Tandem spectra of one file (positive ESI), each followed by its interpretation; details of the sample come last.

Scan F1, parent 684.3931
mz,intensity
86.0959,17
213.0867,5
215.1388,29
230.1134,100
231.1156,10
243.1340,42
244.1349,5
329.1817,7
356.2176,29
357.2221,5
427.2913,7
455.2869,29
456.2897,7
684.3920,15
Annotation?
Likely formula C31H53N7O10 ([M+H]+, ion C31H54N7O10+). Class: Carboxylic acids and derivatives. Estimated probability 0.94. tR 149 s.
Annotated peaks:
  m/z 86.0959 C5H12N+
  m/z 215.1388 C10H19N2O3+
  m/z 684.3920 C31H54N7O10+ (precursor)

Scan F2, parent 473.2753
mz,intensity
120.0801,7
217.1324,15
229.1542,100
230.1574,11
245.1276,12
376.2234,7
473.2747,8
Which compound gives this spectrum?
Likely formula C25H36N4O5 ([M+H]+, ion C25H37N4O5+). Estimated probability 1.00. tR 158 s.
Chance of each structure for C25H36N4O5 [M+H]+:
  0.19 CCC(C)C(NC(=O)C1CCCN1C(=O)C(Cc1ccccc1)NC(=O)C1CCCN1)C(=O)O (in silico)
  0.03 CC(C)CC(NC(=O)C1CCCN1C(=O)C(Cc1ccccc1)NC(=O)C1CCCN1)C(=O)O (in silico)
  0.78 something else
Annotated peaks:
  m/z 217.1324 C13H17N2O+
  m/z 229.1542 C11H21N2O3+
  m/z 245.1276 C14H17N2O2+
  m/z 376.2234 C20H30N3O4+ loss of C5H7NO
  m/z 473.2747 C25H37N4O5+ (precursor)

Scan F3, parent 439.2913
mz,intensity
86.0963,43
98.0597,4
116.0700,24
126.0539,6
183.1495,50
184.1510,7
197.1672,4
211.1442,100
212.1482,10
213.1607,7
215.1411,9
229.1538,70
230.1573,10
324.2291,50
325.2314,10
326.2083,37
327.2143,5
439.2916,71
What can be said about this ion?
Likely formula C22H38N4O5 ([M+H]+, ion C22H39N4O5+). Estimated probability 0.97. tR 155 s.
Chance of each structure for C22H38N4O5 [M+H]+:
  0.07 CC(C)CC(N)C(=O)N1CCCC1C(=O)NC(CC(C)C)C(=O)N1CCCC1C(=O)O (in silico)
  0.04 CCC(C)C(N)C(=O)N1CCCC1C(=O)NC(CC(C)C)C(=O)N1CCCC1C(=O)O (in silico)
  0.03 CCC(C)C(NC(=O)C1CCCN1C(=O)C(N)CC(C)C)C(=O)N1CCCC1C(=O)O (in silico)
  0.86 something else
Annotated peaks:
  m/z 86.0963 C5H12N+
  m/z 98.0597 C5H8NO+
  m/z 116.0700 C5H10NO2+
  m/z 126.0539 C6H8NO2+
  m/z 183.1495 C10H19N2O+
  m/z 211.1442 C11H19N2O2+
  m/z 213.1607 C11H21N2O2+
  m/z 229.1538 C11H21N2O3+
  m/z 439.2916 C22H39N4O5+ (precursor)

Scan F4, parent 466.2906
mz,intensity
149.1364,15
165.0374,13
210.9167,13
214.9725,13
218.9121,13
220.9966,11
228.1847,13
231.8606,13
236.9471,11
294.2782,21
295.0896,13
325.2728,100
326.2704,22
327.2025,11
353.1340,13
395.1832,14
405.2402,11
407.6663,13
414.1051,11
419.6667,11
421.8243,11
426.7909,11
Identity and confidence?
Lipid: LPE 17:1 (C22H44NO7P, [M+H]+). tR 278 s.
Annotated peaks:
  m/z 294.2782 C19H36NO+
  m/z 325.2728 C20H37O3+
  m/z 326.2704 C19H36NO3+
  m/z 405.2402 C20H38O6P+ loss of C2H7NO

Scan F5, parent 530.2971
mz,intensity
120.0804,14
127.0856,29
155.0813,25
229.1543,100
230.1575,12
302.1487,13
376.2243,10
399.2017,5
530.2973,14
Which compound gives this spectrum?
Likely formula C27H39N5O6 ([M+H]+, ion C27H40N5O6+). Class: Polypeptides. Estimated probability 0.98. tR 161 s.
Chance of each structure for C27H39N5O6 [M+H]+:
  0.49 CCC(C)C(NC(=O)C1CCCN1C(=O)C(Cc1ccccc1)NC(=O)C1CCCN1C(=O)CN)C(=O)O
  0.21 CC(C)CC(NC(=O)C1CCCN1C(=O)C(Cc1ccccc1)NC(=O)C1CCCN1C(=O)CN)C(=O)O
  0.30 something else
Annotated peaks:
  m/z 127.0856 C6H11N2O+
  m/z 155.0813 C7H11N2O2+
  m/z 229.1543 C11H21N2O3+
  m/z 302.1487 C16H20N3O3+
  m/z 399.2017 C21H27N4O4+
  m/z 530.2973 C27H40N5O6+ (precursor)

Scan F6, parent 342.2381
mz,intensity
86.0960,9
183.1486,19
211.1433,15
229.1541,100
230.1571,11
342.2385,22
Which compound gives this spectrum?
diprotin A, C17H31N3O4, [M+H]+, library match (level 2). SMILES CCC(C)C(N)C(=O)N1CCCC1C(=O)NC(C(=O)O)C(C)CC Regioisomers cannot be ruled out by MS2. (Organic acids and derivatives > Carboxylic acids and derivatives). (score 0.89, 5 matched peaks). tR 145 s.
Annotated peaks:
  m/z 86.0960 C5H12N+
  m/z 183.1486 C10H19N2O+
  m/z 211.1433 C11H19N2O2+
  m/z 229.1541 C11H21N2O3+
  m/z 342.2385 C17H32N3O4+ (precursor)

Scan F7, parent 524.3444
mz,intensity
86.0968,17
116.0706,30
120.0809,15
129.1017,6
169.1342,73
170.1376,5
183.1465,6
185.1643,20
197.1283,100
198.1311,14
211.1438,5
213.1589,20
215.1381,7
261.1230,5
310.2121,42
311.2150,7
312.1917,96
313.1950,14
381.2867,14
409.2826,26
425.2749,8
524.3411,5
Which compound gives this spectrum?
Likely formula C26H45N5O6 ([M+H]+, ion C26H46N5O6+). Class: Polypeptides. Estimated probability 0.96. tR 154 s.
Chance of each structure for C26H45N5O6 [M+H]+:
  0.45 CC(C)CC(NC(=O)C(N)C(C)C)C(=O)N1CCCC1C(=O)NC(C(=O)N1CCCC1C(=O)O)C(C)C
  0.05 CCC(C)C(NC(=O)C(N)C(C)C)C(=O)N1CCCC1C(=O)NC(C(=O)N1CCCC1C(=O)O)C(C)C (in silico)
  0.50 something else
Annotated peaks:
  m/z 86.0968 C5H12N+
  m/z 116.0706 C5H10NO2+
  m/z 169.1342 C9H17N2O+
  m/z 185.1643 C10H21N2O+
  m/z 197.1283 C10H17N2O2+
  m/z 211.1438 C11H19N2O2+
  m/z 213.1589 C11H21N2O2+
  m/z 215.1381 C10H19N2O3+
  m/z 261.1230 C14H17N2O3+
  m/z 310.2121 C16H28N3O3+
  m/z 312.1917 C15H26N3O4+
  m/z 425.2749 C21H37N4O5+ loss of C5H9NO
  m/z 524.3411 C26H46N5O6+ (precursor)

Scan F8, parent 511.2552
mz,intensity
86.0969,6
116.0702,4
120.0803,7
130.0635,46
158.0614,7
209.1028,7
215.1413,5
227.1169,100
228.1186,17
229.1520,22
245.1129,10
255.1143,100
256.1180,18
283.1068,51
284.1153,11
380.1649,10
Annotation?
Likely formula C27H34N4O6 ([M+H]+, ion C27H35N4O6+). Estimated probability 0.93. tR 180 s.
Annotated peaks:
  m/z 86.0969 C5H12N+
  m/z 116.0702 C5H10NO2+
  m/z 215.1413 C15H19O+
  m/z 227.1169 C14H15N2O+
  m/z 245.1129 C10H17N2O5+
  m/z 255.1143 C20H15+
  m/z 283.1068 C16H15N2O3+
  m/z 284.1153 C16H16N2O3+•
  m/z 380.1649 C26H22NO2+

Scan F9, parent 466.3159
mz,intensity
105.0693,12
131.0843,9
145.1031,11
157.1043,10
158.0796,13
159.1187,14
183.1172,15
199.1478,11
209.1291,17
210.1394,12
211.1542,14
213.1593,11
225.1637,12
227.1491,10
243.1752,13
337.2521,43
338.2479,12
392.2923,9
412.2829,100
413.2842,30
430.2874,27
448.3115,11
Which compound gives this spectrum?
The ion is C26H44NO6+. Class: Steroids and steroid derivatives. Estimated probability 0.99. tR 191 s.
Annotated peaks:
  m/z 105.0693 C8H9+
  m/z 131.0843 C10H11+
  m/z 158.0796 C7H12NO3+
  m/z 183.1172 C14H15+
  m/z 199.1478 C15H19+
  m/z 210.1394 C16H18+•
  m/z 225.1637 C17H21+
  m/z 243.1752 C17H23O+
  m/z 337.2521 C24H33O+
  m/z 338.2479 C23H32NO+
  m/z 412.2829 C26H38NO3+ loss of 3 H2O

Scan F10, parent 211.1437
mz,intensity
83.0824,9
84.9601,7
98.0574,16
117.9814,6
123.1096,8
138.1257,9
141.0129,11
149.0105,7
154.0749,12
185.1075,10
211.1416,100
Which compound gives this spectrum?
No annotation. tR 243 s.

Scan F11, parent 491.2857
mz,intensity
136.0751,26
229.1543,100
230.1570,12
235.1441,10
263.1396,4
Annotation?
Likely formula C25H38N4O6 ([M+H]+, ion C25H39N4O6+). Class: Carboxylic acids and derivatives. Estimated probability 0.98. tR 150 s.
Chance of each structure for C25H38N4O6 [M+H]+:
  0.46 tyrosyl-l-valyl-l-prolyl-l-leucine, CC(C)CC(NC(=O)C1CCCN1C(=O)C(NC(=O)C(N)Cc1ccc(O)cc1)C(C)C)C(=O)O
  0.09 CCC(C)C(NC(=O)C1CCCN1C(=O)C(NC(=O)C(N)Cc1ccc(O)cc1)C(C)C)C(=O)O (in silico)
  0.45 something else
Annotated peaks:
  m/z 136.0751 C8H10NO+
  m/z 229.1543 C11H21N2O3+
  m/z 235.1441 C13H19N2O2+
  m/z 263.1396 C14H19N2O3+

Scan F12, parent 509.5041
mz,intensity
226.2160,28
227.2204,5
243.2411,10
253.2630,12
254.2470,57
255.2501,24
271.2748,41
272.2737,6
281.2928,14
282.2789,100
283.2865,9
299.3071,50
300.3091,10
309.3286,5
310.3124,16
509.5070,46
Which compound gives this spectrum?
Likely formula C32H64N2O2 ([M+H]+, ion C32H65N2O2+). Class: Fatty Acyls. Estimated probability 0.93. tR 559 s.
Chance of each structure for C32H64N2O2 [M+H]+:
  0.50 N-[2-(tetradecanoylamino)ethyl]hexadecanamide, CCCCCCCCCCCCCCCC(=O)NCCNC(=O)CCCCCCCCCCCCC
  0.50 something else
Annotated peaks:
  m/z 226.2160 C14H28NO+
  m/z 243.2411 C14H31N2O+
  m/z 253.2630 C16H33N2+
  m/z 254.2470 C16H32NO+
  m/z 271.2748 C16H35N2O+
  m/z 281.2928 C18H37N2+
  m/z 282.2789 C18H36NO+
  m/z 299.3071 C18H39N2O+
  m/z 509.5070 C32H65N2O2+ (precursor)

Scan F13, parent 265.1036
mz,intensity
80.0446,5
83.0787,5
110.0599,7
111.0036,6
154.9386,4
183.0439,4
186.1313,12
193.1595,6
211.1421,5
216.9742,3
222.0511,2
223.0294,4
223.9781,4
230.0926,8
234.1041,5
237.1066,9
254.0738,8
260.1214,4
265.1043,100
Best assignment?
Not annotated. tR 202 s.

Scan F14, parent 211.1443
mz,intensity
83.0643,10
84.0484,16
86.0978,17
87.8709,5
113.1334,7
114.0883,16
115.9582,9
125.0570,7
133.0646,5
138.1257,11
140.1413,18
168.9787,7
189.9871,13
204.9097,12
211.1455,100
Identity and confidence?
Not annotated. tR 248 s.

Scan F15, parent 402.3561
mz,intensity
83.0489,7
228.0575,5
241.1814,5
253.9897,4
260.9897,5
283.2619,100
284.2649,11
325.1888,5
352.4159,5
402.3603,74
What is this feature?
No confident match or formula. tR 286 s.

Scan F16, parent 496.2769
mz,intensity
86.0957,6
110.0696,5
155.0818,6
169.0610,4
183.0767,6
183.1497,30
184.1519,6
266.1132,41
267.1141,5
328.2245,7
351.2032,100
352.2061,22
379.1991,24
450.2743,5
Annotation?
Likely formula C23H37N5O7 ([M+H]+, ion C23H38N5O7+). Class: Polypeptides. Estimated probability 0.96. tR 154 s.
Chance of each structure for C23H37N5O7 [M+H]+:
  0.15 CCC(C)C(NC(=O)C1CCCN1C(=O)CNC(=O)C1CCC(=O)N1)C(=O)NC(C(=O)O)C(C)C (in silico)
  0.04 CC(C)CC(NC(=O)C1CCCN1C(=O)CNC(=O)C1CCC(=O)N1)C(=O)NC(C(=O)O)C(C)C (in silico)
  0.81 something else
Annotated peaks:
  m/z 86.0957 C5H12N+
  m/z 155.0818 C7H11N2O2+
  m/z 169.0610 C7H9N2O3+
  m/z 183.0767 C8H11N2O3+
  m/z 183.1497 C10H19N2O+
  m/z 266.1132 C12H16N3O4+

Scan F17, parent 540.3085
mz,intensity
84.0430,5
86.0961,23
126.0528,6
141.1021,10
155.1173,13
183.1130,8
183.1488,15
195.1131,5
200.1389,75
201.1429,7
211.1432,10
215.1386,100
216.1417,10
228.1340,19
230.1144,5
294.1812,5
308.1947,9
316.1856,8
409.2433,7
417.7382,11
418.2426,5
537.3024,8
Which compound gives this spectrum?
No confident match or formula. tR 155 s.

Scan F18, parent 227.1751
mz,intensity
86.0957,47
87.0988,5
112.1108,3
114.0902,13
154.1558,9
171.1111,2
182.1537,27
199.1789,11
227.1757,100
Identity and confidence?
Likely formula C12H22N2O2 ([M+H]+, ion C12H23N2O2+). Class: Carboxylic acids and derivatives. Estimated probability 0.97. tR 169 s.
Chance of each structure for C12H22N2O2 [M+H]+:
  0.51 Cyclo(L-leucyl-leucyl), CC(C)CC1NC(=O)C(CC(C)C)NC1=O
  0.04 Cyclo-(Leu-Ile), CCC(C)C1N=C(O)C(CC(C)C)N=C1O
  0.45 something else
Annotated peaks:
  m/z 86.0957 C5H12N+
  m/z 112.1108 C7H14N+
  m/z 114.0902 C6H12NO+
  m/z 171.1111 C8H15N2O2+ loss of C4H8
  m/z 182.1537 C11H20NO+ loss of CH3NO
  m/z 199.1789 C11H23N2O+ loss of CO
  m/z 227.1757 C12H23N2O2+ (precursor)

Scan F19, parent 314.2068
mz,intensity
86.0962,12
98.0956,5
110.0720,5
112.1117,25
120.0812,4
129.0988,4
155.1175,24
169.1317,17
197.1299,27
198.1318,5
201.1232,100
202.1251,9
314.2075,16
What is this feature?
The ion is C15H28N3O4+. Class: Carboxylic acids and derivatives. Estimated probability 0.99. tR 143 s.
Annotated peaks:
  m/z 86.0962 C5H12N+
  m/z 98.0956 C6H12N+
  m/z 112.1117 C7H14N+
  m/z 155.1175 C8H15N2O+
  m/z 169.1317 C9H17N2O+
  m/z 201.1232 C9H17N2O3+
  m/z 314.2075 C15H28N3O4+ (precursor)

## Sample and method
Species named by the depositors: Homo sapiens
Mass spectrometer: maXis
Method: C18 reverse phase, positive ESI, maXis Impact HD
Extract: SPE, 100% methanol elution
Material: culture supernatant
Medium: reinforced clostridial medium
Setting: aerobic
Strain: Klebsiella oxytoca MIT 10-5244
Study: HMP cultures full set
